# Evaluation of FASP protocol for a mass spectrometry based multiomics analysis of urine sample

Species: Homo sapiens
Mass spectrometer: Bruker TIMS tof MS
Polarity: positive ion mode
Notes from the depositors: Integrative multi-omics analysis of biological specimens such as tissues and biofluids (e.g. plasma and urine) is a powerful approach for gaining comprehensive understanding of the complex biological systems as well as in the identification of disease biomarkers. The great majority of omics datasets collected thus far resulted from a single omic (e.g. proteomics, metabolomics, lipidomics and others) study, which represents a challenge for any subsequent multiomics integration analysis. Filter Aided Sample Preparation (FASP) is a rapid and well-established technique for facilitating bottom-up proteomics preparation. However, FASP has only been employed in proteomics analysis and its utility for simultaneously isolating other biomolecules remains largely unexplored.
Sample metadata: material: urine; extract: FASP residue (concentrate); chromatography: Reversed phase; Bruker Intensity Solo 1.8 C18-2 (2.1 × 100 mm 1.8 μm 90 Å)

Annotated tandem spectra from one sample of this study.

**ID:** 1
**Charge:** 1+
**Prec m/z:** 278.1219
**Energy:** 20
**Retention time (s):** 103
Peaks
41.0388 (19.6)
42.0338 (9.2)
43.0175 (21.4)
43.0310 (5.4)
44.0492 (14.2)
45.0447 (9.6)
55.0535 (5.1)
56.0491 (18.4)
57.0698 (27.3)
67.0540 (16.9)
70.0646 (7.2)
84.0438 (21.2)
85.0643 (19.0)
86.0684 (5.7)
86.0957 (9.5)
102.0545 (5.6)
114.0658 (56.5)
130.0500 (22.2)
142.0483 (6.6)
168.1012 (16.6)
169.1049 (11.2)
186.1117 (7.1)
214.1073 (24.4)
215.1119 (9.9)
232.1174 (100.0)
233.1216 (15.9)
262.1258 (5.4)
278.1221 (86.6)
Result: Ion C11H20NO7+, likely [M+H]+ of C11H19NO7; structure open.
Fragment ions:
278.1221 = precursor
232.1174 = C10H18NO5+ (loss of CH2O2)
214.1073 = C10H16NO4+ (loss of CH2O2 + H2O)
186.1117 = C9H16NO3+ (loss of C2H4O4)
168.1012 = C9H14NO2+
130.0500 = C5H8NO3+
102.0545 = C4H8NO2+
86.0957 = C5H12N+
85.0643 = C5H9O+
84.0438 = C4H6NO+
70.0646 = C4H8N+
67.0540 = C5H7+
57.0698 = C4H9+
56.0491 = C3H6N+
55.0535 = C4H7+
44.0492 = C2H6N+
43.0175 = C2H3O+
42.0338 = C2H4N+
41.0388 = C3H5+

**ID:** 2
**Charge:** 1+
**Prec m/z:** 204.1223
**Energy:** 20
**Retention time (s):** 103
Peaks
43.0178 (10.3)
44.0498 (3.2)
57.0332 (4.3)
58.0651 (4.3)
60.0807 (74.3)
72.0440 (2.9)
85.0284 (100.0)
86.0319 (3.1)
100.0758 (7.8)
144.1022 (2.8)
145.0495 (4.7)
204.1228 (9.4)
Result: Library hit: Acetylcarnitine; C9H18NO4; [M]+; CC(=O)OC(CC(=O)O)C[N+](C)(C)C.
Fragment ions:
204.1228 = precursor
145.0495 = C6H9O4+ (piece *CC(CC(=O)O)OC(C)=O)
144.1022 = C7H14NO2+ (loss of C2H4O2)
85.0284 = C4H5O2+ acylcarnitine marker
60.0807 = C3H10N+ protonated trimethylamine
58.0651 = C3H8N+ dimethyliminium
57.0332 = C3H5O+
44.0498 = C2H6N+
43.0178 = C2H3O+

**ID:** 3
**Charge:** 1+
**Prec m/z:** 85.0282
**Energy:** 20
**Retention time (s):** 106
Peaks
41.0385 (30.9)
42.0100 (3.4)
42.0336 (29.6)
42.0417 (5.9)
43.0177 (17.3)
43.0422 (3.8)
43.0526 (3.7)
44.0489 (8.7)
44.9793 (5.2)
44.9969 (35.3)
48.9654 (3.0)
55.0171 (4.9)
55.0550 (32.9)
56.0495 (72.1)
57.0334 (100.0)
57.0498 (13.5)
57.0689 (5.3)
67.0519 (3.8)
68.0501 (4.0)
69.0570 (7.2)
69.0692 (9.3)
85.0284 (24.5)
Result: Composition C4H5O2+; not identified further. Possibly formed in the source.
Fragment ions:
85.0284 = precursor
57.0334 = C3H5O+ (loss of CO)
55.0171 = C3H3O+ (loss of CH2O)
44.9969 = CHO2+ (loss of C3H4)
43.0177 = C2H3O+ (loss of C2H2O)
41.0385 = C3H5+ (loss of CO2)

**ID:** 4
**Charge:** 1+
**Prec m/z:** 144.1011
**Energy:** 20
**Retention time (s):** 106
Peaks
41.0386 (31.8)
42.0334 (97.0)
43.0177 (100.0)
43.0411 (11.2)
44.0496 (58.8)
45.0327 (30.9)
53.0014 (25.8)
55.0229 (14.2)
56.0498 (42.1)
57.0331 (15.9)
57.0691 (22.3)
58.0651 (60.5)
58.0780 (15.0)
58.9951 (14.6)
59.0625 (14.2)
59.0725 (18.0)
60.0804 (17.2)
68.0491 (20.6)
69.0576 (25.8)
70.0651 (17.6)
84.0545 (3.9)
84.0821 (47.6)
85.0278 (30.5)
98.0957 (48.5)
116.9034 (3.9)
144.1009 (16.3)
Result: Composition C7H14NO2+; not identified further.
Fragment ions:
144.1009 = precursor
98.0957 = C6H12N+ (loss of CH2O2)
85.0278 = C4H5O2+ (loss of C3H9N)
70.0651 = C4H8N+ (loss of C3H6O2)
68.0491 = C4H6N+ (loss of C3H8O2)
60.0804 = C3H10N+ (loss of C4H4O2)
58.0651 = C3H8N+ (loss of C4H6O2)
57.0691 = C4H9+ (loss of C3H5NO2)
57.0331 = C3H5O+ (loss of C4H9NO)
56.0498 = C3H6N+ (loss of C4H8O2)
53.0014 = C3HO+ (loss of C4H13NO)
45.0327 = C2H5O+ (loss of C5H9NO)
44.0496 = C2H6N+
43.0177 = C2H3O+
42.0334 = C2H4N+
41.0386 = C3H5+

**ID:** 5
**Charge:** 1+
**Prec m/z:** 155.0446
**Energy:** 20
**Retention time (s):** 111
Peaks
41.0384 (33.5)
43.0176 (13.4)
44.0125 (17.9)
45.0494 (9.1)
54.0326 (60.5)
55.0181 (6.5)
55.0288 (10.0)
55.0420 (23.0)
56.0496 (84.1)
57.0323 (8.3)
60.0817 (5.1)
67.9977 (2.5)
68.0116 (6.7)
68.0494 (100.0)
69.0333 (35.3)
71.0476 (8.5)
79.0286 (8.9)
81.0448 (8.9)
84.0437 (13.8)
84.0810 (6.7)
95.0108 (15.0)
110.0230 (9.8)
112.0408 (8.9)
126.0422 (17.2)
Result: Composition C6H7N2O3+; not identified further.
Ranked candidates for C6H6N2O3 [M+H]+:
Acipimox, Cc1cnc(C(=O)O)c[n+]1[O-] (30%)
2-(2,4-dioxo-1H-pyrimidin-5-yl)acetaldehyde, O=CCc1c[nH]c(=O)[nH]c1=O (21%)
2-(2-oxo-1H-pyrimidin-5-yl)acetic acid, O=C(O)Cc1cnc(=O)[nH]c1 (7%)
other (42%)
Fragment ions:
126.0422 = C5H6N2O2+•
110.0230 = C5H4NO2+ (loss of CH3NO)
84.0437 = C4H6NO+ (loss of C2HNO2)
81.0448 = C4H5N2+ (loss of C2H2O3)
79.0286 = C4H3N2+ (loss of C2H4O3)
69.0333 = C4H5O+ (loss of C2H2N2O2)
68.0494 = C4H6N+ (loss of C2HNO3)
57.0323 = C3H5O+ (loss of C3H2N2O2)
56.0496 = C3H6N+ (loss of C3HNO3)
55.0288 = C2H3N2+
55.0181 = C3H3O+
54.0326 = C3H4N+
44.0125 = CH2NO+
43.0176 = C2H3O+
41.0384 = C3H5+

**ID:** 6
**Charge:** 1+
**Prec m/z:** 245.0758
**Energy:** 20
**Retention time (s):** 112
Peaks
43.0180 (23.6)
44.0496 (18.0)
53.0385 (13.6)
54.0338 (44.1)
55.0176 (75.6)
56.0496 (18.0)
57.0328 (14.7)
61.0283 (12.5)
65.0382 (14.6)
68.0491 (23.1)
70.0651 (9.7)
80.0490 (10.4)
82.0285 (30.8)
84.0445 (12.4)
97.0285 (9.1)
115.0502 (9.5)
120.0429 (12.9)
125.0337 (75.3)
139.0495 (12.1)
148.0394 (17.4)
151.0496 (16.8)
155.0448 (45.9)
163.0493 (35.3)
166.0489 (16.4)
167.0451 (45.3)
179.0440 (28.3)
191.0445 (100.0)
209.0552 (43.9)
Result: Ion C9H13N2O6+, likely [M+H]+ of C9H12N2O6; structure open.
Ranked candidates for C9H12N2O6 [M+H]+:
Pseudouridine, O=c1[nH]cc(C2OC(CO)C(O)C2O)c(=O)[nH]1 (35%)
5-(3,4,5-trihydroxyoxan-2-yl)-1H-pyrimidine-2,4-dione, O=c1[nH]cc(C2OCC(O)C(O)C2O)c(=O)[nH]1 (7%)
O=C1C=NC(C2OC(CO)C(O)C2O)C(=O)N1 (5%)
O=C1N=NC=C1C1OC(CO)C(O)C(O)C1O (4%)
O=c1cc(C2OC(CO)C(O)C2O)[nH]c(=O)[nH]1 (3%)
other (46%)
Fragment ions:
209.0552 = C9H9N2O4+ (loss of 2 H2O)
191.0445 = C9H7N2O3+ (loss of 3 H2O)
179.0440 = C8H7N2O3+ (loss of CH6O3)
167.0451 = C7H7N2O3+ (loss of C2H6O3)
166.0489 = C8H8NO3+ (loss of CH5NO3)
163.0493 = C8H7N2O2+ (loss of CH6O4)
155.0448 = C6H7N2O3+ (loss of C3H6O3)
151.0496 = C7H7N2O2+ (loss of C2H6O4)
148.0394 = C8H6NO2+ (loss of CH7NO4)
139.0495 = C6H7N2O2+
125.0337 = C5H5N2O2+
115.0502 = C4H7N2O2+
97.0285 = C5H5O2+
84.0445 = C4H6NO+
82.0285 = C4H4NO+
80.0490 = C5H6N+
70.0651 = C4H8N+
68.0491 = C4H6N+
65.0382 = C5H5+
61.0283 = C2H5O2+
57.0328 = C3H5O+
56.0496 = C3H6N+
55.0176 = C3H3O+
54.0338 = C3H4N+
53.0385 = C4H5+
44.0496 = C2H6N+
43.0180 = C2H3O+

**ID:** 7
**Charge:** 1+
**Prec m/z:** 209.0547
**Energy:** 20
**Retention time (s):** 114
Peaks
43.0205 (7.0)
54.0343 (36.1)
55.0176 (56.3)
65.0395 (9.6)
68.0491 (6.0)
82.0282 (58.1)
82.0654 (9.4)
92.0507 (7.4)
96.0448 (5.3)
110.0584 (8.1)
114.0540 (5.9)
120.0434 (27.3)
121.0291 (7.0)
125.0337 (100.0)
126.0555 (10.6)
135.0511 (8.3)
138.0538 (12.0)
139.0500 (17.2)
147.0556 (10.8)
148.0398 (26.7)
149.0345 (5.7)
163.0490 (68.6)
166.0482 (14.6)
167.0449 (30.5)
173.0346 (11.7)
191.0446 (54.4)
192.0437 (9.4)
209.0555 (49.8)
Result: Composition C9H9N2O4+; not identified further.
Fragment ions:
209.0555 = precursor
191.0446 = C9H7N2O3+ (loss of H2O)
173.0346 = C9H5N2O2+ (loss of 2 H2O)
167.0449 = C7H7N2O3+ (loss of C2H2O)
163.0490 = C8H7N2O2+ (loss of CH2O2)
149.0345 = C7H5N2O2+ (loss of C2H4O2)
147.0556 = C8H7N2O+ (loss of CH2O3)
139.0500 = C6H7N2O2+ (loss of C3H2O2)
138.0538 = C7H8NO2+ (loss of C2HNO2)
125.0337 = C5H5N2O2+ (loss of C4H4O2)
120.0434 = C7H6NO+ (loss of C2H3NO3)
96.0448 = C5H6NO+
82.0282 = C4H4NO+
68.0491 = C4H6N+
55.0176 = C3H3O+
54.0343 = C3H4N+

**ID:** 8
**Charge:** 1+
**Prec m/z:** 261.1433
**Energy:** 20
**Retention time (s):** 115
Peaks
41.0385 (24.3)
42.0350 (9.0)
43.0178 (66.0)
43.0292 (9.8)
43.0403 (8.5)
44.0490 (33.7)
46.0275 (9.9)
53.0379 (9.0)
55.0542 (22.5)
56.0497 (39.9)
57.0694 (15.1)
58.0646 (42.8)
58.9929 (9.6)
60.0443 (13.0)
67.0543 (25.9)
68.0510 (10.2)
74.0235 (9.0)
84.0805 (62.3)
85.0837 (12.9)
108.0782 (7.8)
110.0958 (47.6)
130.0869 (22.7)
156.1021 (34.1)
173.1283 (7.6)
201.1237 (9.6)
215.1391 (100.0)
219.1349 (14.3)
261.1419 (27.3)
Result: Ion C11H21N2O5+, likely [M+H]+ of C11H20N2O5; structure open. Likely class: Carboxylic acids and derivatives.
Fragment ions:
261.1419 = precursor
215.1391 = C10H19N2O3+ (loss of CH2O2)
173.1283 = C8H17N2O2+ (loss of C3H4O3)
156.1021 = C8H14NO2+
110.0958 = C7H12N+
84.0805 = C5H10N+
74.0235 = C2H4NO2+
67.0543 = C5H7+
60.0443 = C2H6NO+
58.0646 = C3H8N+
57.0694 = C4H9+
56.0497 = C3H6N+
55.0542 = C4H7+
53.0379 = C4H5+
44.0490 = C2H6N+
43.0178 = C2H3O+
41.0385 = C3H5+

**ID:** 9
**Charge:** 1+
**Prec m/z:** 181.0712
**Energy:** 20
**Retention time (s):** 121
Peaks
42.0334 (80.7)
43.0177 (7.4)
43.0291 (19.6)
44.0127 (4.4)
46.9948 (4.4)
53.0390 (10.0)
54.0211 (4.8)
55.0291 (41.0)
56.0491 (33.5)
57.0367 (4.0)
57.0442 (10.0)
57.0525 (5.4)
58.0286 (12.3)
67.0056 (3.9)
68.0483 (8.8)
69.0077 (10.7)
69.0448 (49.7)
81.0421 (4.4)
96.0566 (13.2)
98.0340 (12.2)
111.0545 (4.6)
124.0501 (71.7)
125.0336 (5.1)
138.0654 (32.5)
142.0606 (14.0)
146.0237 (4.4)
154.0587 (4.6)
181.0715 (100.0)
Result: Ion C7H9N4O2+, likely [M+H]+ of C7H8N4O2; structure open.
Ranked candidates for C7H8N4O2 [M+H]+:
1,7-dimethyl-9H-purine-6,8-dione, Cn1cnc2[nH]c(=O)n(C)c2c1=O (8%)
1-methyl-8-methylidene-7,9-dihydro-3H-purine-2,6-dione, C=C1Nc2[nH]c(=O)n(C)c(=O)c2N1 (5%)
Paraxanthine, Cn1c(O)nc2ncn(C)c2c1=O (4%)
Theophylline, Cn1c(=O)c2[nH]cnc2n(C)c1=O (3%)
1,9-dimethyl-7H-purine-6,8-dione, Cn1cnc2c([nH]c(=O)n2C)c1=O (3%)
other (77%)
Fragment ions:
181.0715 = precursor
142.0606 = C5H8N3O2+ (loss of C2HN)
138.0654 = C6H8N3O+ (loss of HNCO)
125.0336 = C5H5N2O2+ (loss of C2H4N2)
124.0501 = C5H6N3O+ (loss of C2H3NO)
111.0545 = C5H7N2O+ (loss of C2H2N2O)
98.0340 = C3H4N3O+ (loss of C4H5NO)
69.0448 = C3H5N2+
69.0077 = C2HN2O+
68.0483 = C4H6N+
58.0286 = C2H4NO+
57.0442 = C2H5N2+
56.0491 = C3H6N+
55.0291 = C2H3N2+
53.0390 = C4H5+
44.0127 = CH2NO+
43.0177 = C2H3O+
42.0334 = C2H4N+

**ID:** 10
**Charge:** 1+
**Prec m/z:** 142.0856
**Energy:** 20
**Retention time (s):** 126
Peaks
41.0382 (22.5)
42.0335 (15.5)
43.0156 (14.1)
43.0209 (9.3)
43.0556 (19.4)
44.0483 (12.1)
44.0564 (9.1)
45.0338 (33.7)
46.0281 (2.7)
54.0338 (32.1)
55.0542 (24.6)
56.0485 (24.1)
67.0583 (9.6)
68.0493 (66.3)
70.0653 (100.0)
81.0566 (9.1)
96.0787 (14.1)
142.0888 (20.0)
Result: Composition C7H12NO2+; not identified further. Possibly formed in the source.
Fragment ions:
70.0653 = C4H8N+ (loss of C3H4O2)
68.0493 = C4H6N+ (loss of C3H6O2)
56.0485 = C3H6N+ (loss of C4H6O2)
55.0542 = C4H7+ (loss of C3H5NO2)
54.0338 = C3H4N+ (loss of C4H8O2)
45.0338 = C2H5O+ (loss of C5H7NO)
42.0335 = C2H4N+
41.0382 = C3H5+

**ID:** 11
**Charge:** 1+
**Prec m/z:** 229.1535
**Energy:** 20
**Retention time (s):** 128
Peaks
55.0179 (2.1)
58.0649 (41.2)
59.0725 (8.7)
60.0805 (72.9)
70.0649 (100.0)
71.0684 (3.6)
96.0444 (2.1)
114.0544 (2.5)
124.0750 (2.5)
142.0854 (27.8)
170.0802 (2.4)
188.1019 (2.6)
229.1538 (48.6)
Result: Composition C11H21N2O3+; not identified further. Likely class: Carboxylic acids and derivatives.
Ranked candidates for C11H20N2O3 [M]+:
Tmap, CC(C(=O)N1CCCC1C(=O)[O-])[N+](C)(C)C (30%)
other (70%)
Fragment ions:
229.1538 = precursor
142.0854 = C7H12NO2+ (loss of C4H9NO)
70.0649 = C4H8N+
60.0805 = C3H10N+
58.0649 = C3H8N+

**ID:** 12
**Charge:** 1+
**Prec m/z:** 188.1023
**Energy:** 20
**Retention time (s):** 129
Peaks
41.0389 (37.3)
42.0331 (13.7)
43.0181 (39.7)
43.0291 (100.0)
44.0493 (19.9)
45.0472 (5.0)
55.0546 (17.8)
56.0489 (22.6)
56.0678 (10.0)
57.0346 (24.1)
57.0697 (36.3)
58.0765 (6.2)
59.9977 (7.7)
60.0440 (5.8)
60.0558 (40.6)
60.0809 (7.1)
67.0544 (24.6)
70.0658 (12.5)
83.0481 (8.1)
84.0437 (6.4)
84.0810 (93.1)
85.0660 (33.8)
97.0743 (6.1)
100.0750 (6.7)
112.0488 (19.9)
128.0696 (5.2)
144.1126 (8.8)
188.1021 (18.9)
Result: Ion C7H14N3O3+, likely [M+H]+ of C7H13N3O3; structure open.
Ranked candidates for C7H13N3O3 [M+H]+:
6-(diaminomethylideneamino)-2-oxohexanoic acid, NC(N)=NCCCCC(=O)C(=O)O (22%)
5-guanidino-3-methyl-2-oxopentanoic acid, CC(CCNC(=N)N)C(=O)C(=O)O (14%)
other (64%)
Fragment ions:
188.1021 = precursor
144.1126 = C6H14N3O+ (loss of CO2)
128.0696 = C6H10NO2+ (loss of CH4N2O)
100.0750 = C5H10NO+ (loss of C2H4N2O2)
84.0810 = C5H10N+
84.0437 = C4H6NO+
83.0481 = C5H7O+
70.0658 = C4H8N+
67.0544 = C5H7+
60.0809 = C3H10N+
60.0440 = C2H6NO+
57.0697 = C4H9+
56.0489 = C3H6N+
55.0546 = C4H7+
44.0493 = C2H6N+
43.0181 = C2H3O+
42.0331 = C2H4N+
41.0389 = C3H5+

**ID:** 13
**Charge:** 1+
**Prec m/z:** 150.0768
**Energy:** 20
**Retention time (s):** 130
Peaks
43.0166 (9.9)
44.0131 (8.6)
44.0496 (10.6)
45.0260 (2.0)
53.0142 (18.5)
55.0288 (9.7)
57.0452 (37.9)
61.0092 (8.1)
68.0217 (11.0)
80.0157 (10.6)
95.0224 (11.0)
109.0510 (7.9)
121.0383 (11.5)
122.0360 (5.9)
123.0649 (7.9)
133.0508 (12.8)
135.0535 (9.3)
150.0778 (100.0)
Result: Composition C6H8N5+; not identified further.
Ranked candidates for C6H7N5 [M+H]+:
6-amino-9-methyl-9H-purin-9-ium, CN1C=Nc2c(N)ncnc21 (13%)
7-Methyladenine, Cn1cnc2ncnc(N)c21 (8%)
other (79%)
Fragment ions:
150.0778 = precursor
135.0535 = C5H5N5+•
133.0508 = C6H5N4+ (loss of NH3)
109.0510 = C4H5N4+ (loss of C2H3N)
57.0452 = C2H5N2+ (loss of C4H3N3)
55.0288 = C2H3N2+ (loss of C4H5N3)
53.0142 = C2HN2+ (loss of C4H7N3)
44.0496 = C2H6N+

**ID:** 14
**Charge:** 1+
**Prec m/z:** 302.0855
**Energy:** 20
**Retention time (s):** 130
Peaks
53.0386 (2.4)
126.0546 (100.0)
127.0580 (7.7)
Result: Ion formula probably C12H16NO8+.
Fragment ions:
126.0546 = C6H8NO2+

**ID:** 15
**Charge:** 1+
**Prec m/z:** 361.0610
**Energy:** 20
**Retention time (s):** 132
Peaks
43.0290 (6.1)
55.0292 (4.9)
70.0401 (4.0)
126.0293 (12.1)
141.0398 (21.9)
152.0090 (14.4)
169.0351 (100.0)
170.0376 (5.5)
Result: Precursor ion composition C11H13N4O10+; no structure assigned.
Fragment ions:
169.0351 = C5H5N4O3+
126.0293 = C4H4N3O2+
55.0292 = C2H3N2+

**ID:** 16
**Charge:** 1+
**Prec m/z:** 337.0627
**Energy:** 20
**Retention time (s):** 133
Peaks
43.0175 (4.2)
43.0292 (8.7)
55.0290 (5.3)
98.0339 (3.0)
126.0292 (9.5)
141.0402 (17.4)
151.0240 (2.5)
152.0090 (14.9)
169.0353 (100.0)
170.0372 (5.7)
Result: Composition C10H9N8O6+; not identified further.
Fragment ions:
169.0353 = C5H5N4O3+
141.0402 = C4H5N4O2+
126.0292 = C4H4N3O2+
55.0290 = C2H3N2+
43.0175 = C2H3O+

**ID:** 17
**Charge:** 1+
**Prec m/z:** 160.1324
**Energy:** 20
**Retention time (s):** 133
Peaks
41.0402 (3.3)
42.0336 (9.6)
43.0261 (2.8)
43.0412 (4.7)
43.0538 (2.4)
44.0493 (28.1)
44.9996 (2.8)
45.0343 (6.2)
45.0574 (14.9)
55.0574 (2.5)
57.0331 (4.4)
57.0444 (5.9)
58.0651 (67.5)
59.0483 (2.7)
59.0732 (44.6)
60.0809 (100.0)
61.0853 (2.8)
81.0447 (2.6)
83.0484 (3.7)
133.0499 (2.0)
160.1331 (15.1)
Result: Composition C8H18NO2+; not identified further.
Fragment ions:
160.1331 = precursor
60.0809 = C3H10N+
58.0651 = C3H8N+
57.0331 = C3H5O+
45.0343 = C2H5O+
44.0493 = C2H6N+
42.0336 = C2H4N+

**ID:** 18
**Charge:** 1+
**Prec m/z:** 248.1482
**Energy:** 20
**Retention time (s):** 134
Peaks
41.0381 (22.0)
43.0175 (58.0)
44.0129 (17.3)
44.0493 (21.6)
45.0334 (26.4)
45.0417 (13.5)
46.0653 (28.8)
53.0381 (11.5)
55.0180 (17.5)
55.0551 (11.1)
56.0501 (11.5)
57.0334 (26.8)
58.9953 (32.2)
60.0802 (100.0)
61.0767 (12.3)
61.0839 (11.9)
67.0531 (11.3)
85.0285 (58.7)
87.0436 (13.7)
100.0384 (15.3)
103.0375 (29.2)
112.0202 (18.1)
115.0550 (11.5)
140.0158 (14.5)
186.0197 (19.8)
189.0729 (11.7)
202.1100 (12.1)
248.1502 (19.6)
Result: Level 3: CAR 4:0;O | C11H21NO5 | [M+H]+. The places of the oxygens and of any double bond are not determined.
Fragment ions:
248.1502 = precursor
100.0384 = C4H6NO2+
87.0436 = C4H7O2+
85.0285 = C4H5O2+
67.0531 = C5H7+
60.0802 = C3H10N+
57.0334 = C3H5O+
56.0501 = C3H6N+
55.0180 = C3H3O+
53.0381 = C4H5+
46.0653 = C2H8N+
45.0334 = C2H5O+
44.0493 = C2H6N+
44.0129 = CH2NO+
43.0175 = C2H3O+
41.0381 = C3H5+

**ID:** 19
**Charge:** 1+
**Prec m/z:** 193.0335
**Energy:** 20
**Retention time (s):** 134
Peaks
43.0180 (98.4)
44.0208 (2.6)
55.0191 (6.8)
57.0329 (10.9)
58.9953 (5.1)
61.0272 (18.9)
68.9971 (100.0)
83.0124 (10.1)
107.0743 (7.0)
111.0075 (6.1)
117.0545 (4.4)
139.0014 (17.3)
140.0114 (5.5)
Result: Composition C6H9O7+; not identified further.
Fragment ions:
111.0075 = C5H3O3+ (loss of CH6O4)
83.0124 = C4H3O2+
68.9971 = C3HO2+
61.0272 = C2H5O2+
57.0329 = C3H5O+
43.0180 = C2H3O+

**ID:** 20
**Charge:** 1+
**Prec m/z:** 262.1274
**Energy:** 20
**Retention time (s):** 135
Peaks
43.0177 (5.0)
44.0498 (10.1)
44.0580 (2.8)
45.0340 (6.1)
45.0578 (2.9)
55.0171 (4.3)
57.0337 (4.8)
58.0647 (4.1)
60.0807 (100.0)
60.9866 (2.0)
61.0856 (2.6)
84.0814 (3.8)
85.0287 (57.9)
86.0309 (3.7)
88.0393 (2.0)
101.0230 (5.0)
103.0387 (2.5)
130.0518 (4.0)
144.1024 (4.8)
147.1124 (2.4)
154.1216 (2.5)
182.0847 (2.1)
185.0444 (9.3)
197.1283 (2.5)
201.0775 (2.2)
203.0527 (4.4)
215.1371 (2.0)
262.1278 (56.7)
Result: Fragments are those of a acylcarnitine. Mass fits CAR 4:1;O2, C11H19NO6, as [M+H]+.
Fragment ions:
262.1278 = precursor
185.0444 = C8H9O5+ (loss of C3H11NO)
101.0230 = C4H5O3+
85.0287 = C4H5O2+
60.0807 = C3H10N+
58.0647 = C3H8N+
57.0337 = C3H5O+
55.0171 = C3H3O+
45.0340 = C2H5O+
44.0498 = C2H6N+
43.0177 = C2H3O+

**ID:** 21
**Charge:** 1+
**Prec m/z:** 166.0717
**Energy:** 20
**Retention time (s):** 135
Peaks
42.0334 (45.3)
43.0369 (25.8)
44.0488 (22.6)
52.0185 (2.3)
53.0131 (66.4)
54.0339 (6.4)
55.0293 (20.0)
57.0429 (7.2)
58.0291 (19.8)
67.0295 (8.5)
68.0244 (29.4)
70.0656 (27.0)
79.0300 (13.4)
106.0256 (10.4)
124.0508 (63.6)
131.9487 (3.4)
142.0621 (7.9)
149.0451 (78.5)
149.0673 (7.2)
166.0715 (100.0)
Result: Ion C6H8N5O+, likely [M+H]+ of C6H7N5O; structure open.
Ranked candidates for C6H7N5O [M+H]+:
7-MeG, Cn1cnc2nc(N)nc(O)c21 (21%)
9-Methylguanine, Cn1cnc2c(O)nc(N)nc21 (14%)
other (65%)
Fragment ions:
166.0715 = precursor
149.0451 = C6H5N4O+ (loss of NH3)
124.0508 = C5H6N3O+ (loss of CH2N2)
70.0656 = C4H8N+ (loss of C2N4O)
67.0295 = C3H3N2+ (loss of C3H5N3O)
58.0291 = C2H4NO+
55.0293 = C2H3N2+
54.0339 = C3H4N+
53.0131 = C2HN2+
44.0488 = C2H6N+
42.0334 = C2H4N+

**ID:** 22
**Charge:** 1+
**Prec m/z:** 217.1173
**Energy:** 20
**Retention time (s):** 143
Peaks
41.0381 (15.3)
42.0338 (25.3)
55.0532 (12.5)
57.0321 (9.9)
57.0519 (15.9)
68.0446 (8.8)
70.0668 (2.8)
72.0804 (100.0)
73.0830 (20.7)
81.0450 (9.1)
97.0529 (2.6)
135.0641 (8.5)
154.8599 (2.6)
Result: Composition C9H17N2O4+; not identified further.
Fragment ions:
135.0641 = C5H11O4+ (loss of C4H6N2)
81.0450 = C4H5N2+
72.0804 = C4H10N+
55.0532 = C4H7+
42.0338 = C2H4N+
41.0381 = C3H5+
